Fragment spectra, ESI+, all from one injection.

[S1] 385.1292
mz: 88.0217 | height: 214 | label: C3H6NS+
mz: 134.0271 | height: 920 | label: C4H8NO2S+ (*SCCC(N)C(=O)O)
mz: 136.0619 | height: 1000 | label: C5H6N5+ protonated adenine
mz: 174.0383 | height: 76
mz: 184.0720 | height: 49 | label: C7H10N3O3+
mz: 197.9529 | height: 54
mz: 250.0745 | height: 85 | label: C9H16NO5S+ (*C1OC(CSCCC(N)C(=O)O)C(O)C1O)
Which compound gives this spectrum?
[M+H]+ of C14H20N6O5S: S-adenosylhomocysteine, Nc1ncnc2c1ncn2C1OC(CSCCC(N)C(=O)O)C(O)C1O. Likely class: 5'-deoxyribonucleosides. Estimated probability 0.91. tR 21 s.
Ranked candidates for C14H20N6O5S [M+H]+: S-adenosylhomocysteine, Nc1ncnc2c1ncn2C1OC(CSCCC(N)C(=O)O)C(O)C1O 0.91; something else 0.09

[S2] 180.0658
mz: 116.9718 | height: 160
mz: 148.9613 | height: 52
mz: 156.9695 | height: 215
mz: 162.0552 | height: 430 | label: C9H8NO2+
mz: 180.0656 | height: 1000 | label: C9H10NO3+ (precursor)
Which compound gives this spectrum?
Ion C9H10NO3+, likely [M+H]+ of C9H9NO3; structure open. Estimated probability 0.90. tR 92 s.
Ranked candidates for C9H9NO3 [M+H]+: 6-methyl-2H-pyrano[3,2-b]pyridine-2,4-diol, Cc1ccc2c(n1)C(O)=CC(O)O2 0.07; O=C(O)c1cc2c(nc1O)CCC2 0.04; something else 0.89

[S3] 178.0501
mz: 58.0657 | height: 60
mz: 68.9433 | height: 22
mz: 91.0545 | height: 38 | label: C7H7+
mz: 119.0494 | height: 240 | label: C8H7O+
mz: 132.0442 | height: 54 | label: C8H6NO+
mz: 144.0907 | height: 26
mz: 150.0553 | height: 386 | label: C8H8NO2+
mz: 155.9750 | height: 46
mz: 172.9535 | height: 48
mz: 178.0498 | height: 1000 | label: C9H8NO3+ (precursor)
What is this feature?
Ion formula C9H8NO3+; adduct and structure open. Estimated probability 0.97. tR 135 s.

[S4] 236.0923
mz: 59.9526 | height: 24
mz: 68.0769 | height: 26
mz: 100.9392 | height: 32
mz: 150.0555 | height: 29 | label: C8H8NO2+
mz: 176.0704 | height: 114 | label: C10H10NO2+
mz: 177.0546 | height: 55 | label: C10H9O3+
mz: 178.0497 | height: 225 | label: C9H8NO3+
mz: 183.9117 | height: 46
mz: 190.0862 | height: 45 | label: C11H12NO2+
mz: 208.0971 | height: 484 | label: C11H14NO3+
mz: 213.9228 | height: 58
mz: 218.0817 | height: 491 | label: C12H12NO3+
mz: 236.0918 | height: 1000 | label: C12H14NO4+ (precursor)
What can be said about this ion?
Best formula C12H13NO4 as [M+H]+; not identified further. tR 163 s.

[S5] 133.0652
mz: 72.9375 | height: 95
mz: 74.9378 | height: 361
mz: 79.0547 | height: 196 | label: C6H7+
mz: 89.0021 | height: 174
mz: 91.0543 | height: 229 | label: C7H7+
mz: 92.9482 | height: 86
mz: 98.0076 | height: 53
mz: 103.0543 | height: 82 | label: C8H7+
mz: 105.0701 | height: 1000 | label: C8H9+
mz: 115.9644 | height: 274
mz: 116.9719 | height: 41
mz: 133.0651 | height: 913 | label: C9H9O+ (precursor)
Which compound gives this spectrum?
Ion formula C9H9O+; adduct and structure open. Likely class: Benzene and substituted derivatives. Estimated probability 1.00. tR 238 s.

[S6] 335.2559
mz: 51.8992 | height: 17
mz: 59.9416 | height: 20
mz: 67.0549 | height: 127 | label: C5H7+
mz: 81.0704 | height: 109 | label: C6H9+
mz: 84.0659 | height: 23
mz: 85.9335 | height: 20
mz: 95.0861 | height: 146 | label: C7H11+
mz: 131.0000 | height: 26
mz: 140.9853 | height: 38
mz: 149.1122 | height: 21
mz: 174.9904 | height: 29
mz: 183.0328 | height: 25
mz: 185.0104 | height: 24
mz: 189.0060 | height: 51
mz: 213.7878 | height: 24
mz: 328.6602 | height: 27
mz: 335.2559 | height: 1000 | label: C19H36NaO3+ (precursor)
What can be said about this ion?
Ion formula C19H36NaO3+; adduct and structure open. Another ion of the same compound would help confirm this. Estimated probability 0.93. tR 452 s.

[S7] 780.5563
mz: 86.0965 | height: 104 | label: C5H12N+
mz: 118.8556 | height: 44
mz: 124.9997 | height: 43 | label: C2H6O4P+
mz: 146.9818 | height: 171
mz: 158.0891 | height: 48
mz: 184.0733 | height: 1000 | label: C5H15NO4P+
mz: 321.9010 | height: 42
mz: 745.4455 | height: 50
Which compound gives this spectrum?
Ion C44H79NO8P+, likely [M+H]+ of C44H78NO8P; structure open. Likely class: Glycerophospholipids. Estimated probability 0.97. tR 536 s.

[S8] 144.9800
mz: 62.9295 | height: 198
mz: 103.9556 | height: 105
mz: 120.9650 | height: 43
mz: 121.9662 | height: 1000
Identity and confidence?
Unknown. tR 549 s.

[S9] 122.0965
mz: 62.9268 | height: 9
mz: 73.0451 | height: 9
mz: 96.0385 | height: 10
mz: 107.0730 | height: 114 | label: C7H9N+•
mz: 122.0965 | height: 1000 | label: C8H12N+ (precursor)
Which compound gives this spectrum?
Ion C8H12N+, likely [M+H]+ of C8H11N; structure open. Estimated probability 0.98. tR 597 s.
Ranked candidates for C8H11N [M+H]+: N,N-Dimethylaniline, CN(C)c1ccccc1 0.30; 2,4-Dimethylaniline, Cc1ccc(N)c(C)c1 0.16; 3,4-Dimethylaniline, Cc1ccc(N)cc1C 0.13; something else 0.41

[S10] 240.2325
mz: 55.0548 | height: 157 | label: C4H7+
mz: 57.0704 | height: 102 | label: C4H9+
mz: 58.0069 | height: 23
mz: 60.0450 | height: 263 | label: C2H6NO+
mz: 67.0546 | height: 29 | label: C5H7+
mz: 67.0669 | height: 23
mz: 69.0703 | height: 440 | label: C5H9+
mz: 71.0860 | height: 61 | label: C5H11+
mz: 83.0857 | height: 326 | label: C6H11+
mz: 85.1013 | height: 50 | label: C6H13+
mz: 90.9768 | height: 258
mz: 97.1013 | height: 259 | label: C7H13+
mz: 111.1170 | height: 243 | label: C8H15+
mz: 116.9720 | height: 28
mz: 125.1324 | height: 37 | label: C9H17+
mz: 198.2221 | height: 558 | label: C13H28N+
mz: 207.8884 | height: 52
mz: 235.8817 | height: 55
mz: 240.2324 | height: 1000 | label: C15H30NO+ (precursor)
Identity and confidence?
Ion formula C15H30NO+; adduct and structure open. Estimated probability 1.00. tR 708 s.

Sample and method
Species: Mus musculus
Instrument: Q Exactive
Sex: female
Material: adrenal gland
Method: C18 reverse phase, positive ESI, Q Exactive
Extract: methanol-water (1:1)
Study: ABX 3D Mouse Plates 17-21
